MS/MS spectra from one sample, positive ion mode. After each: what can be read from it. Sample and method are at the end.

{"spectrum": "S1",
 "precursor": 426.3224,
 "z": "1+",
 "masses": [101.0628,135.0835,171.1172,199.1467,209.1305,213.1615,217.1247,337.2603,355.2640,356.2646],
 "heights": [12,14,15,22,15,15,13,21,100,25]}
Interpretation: Composition C24H44NO5+; not identified further. Likely class: Steroids and steroid derivatives. (p = 0.97). It comes off at 5.5 min.
Peak formulas, by exact mass: 171.1172 = C13H15+; 199.1467 = C15H19+; 209.1305 = C16H17+; 337.2603 = C20H35NO3+•; 355.2640 = C24H35O2+ loss of H9NO3

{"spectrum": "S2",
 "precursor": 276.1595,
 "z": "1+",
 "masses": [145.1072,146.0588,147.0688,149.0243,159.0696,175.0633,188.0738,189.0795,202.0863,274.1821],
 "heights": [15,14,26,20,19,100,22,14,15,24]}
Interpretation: Likely formula C16H21NO3 ([M+H]+, ion C16H22NO3+). (p = 0.91). It comes off at 6.0 min.
Peak formulas, by exact mass: 146.0588 = C9H8NO+ loss of C7H14O2; 147.0688 = C9H9NO+•; 149.0243 = C8H5O3+ loss of C8H17N; 175.0633 = C10H9NO2+•; 189.0795 = C11H11NO2+•; 202.0863 = C12H12NO2+ loss of C4H10O

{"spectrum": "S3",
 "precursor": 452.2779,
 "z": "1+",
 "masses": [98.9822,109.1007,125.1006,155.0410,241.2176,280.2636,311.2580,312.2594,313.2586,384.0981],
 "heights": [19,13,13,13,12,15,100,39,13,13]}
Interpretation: Level 3: LPE 16:1 | C21H42NO7P | [M+H]+. Double-bond position and branching are not determined. It comes off at 6.3 min.
Peak formulas, by exact mass: 109.1007 = C8H13+; 241.2176 = C15H29O2+; 280.2636 = C18H34NO+ loss of C3H9O6P; 311.2580 = C19H35O3+ loss of C2H8NO4P

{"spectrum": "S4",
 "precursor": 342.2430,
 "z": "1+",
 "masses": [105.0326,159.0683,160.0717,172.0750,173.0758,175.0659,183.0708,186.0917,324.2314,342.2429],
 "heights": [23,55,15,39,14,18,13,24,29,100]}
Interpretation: Composition C22H32NO2+; not identified further. (p = 0.96). It comes off at 7.3 min.
Peak formulas, by exact mass: 105.0326 = C7H5O+; 159.0683 = C10H9NO+•; 172.0750 = C11H10NO+ loss of C11H22O; 186.0917 = C12H12NO+ loss of C10H20O; 324.2314 = C22H30NO+ loss of H2O; 342.2429 = C22H32NO2+ precursor

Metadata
Source: Pseudomonas aeruginosa
Mass spectrometer: maXis
Strain: PACF08
Treatment: bicarbonate
Title: Bicarbonate and Pseudomonas 3D
Keywords: 3D Microbial culture
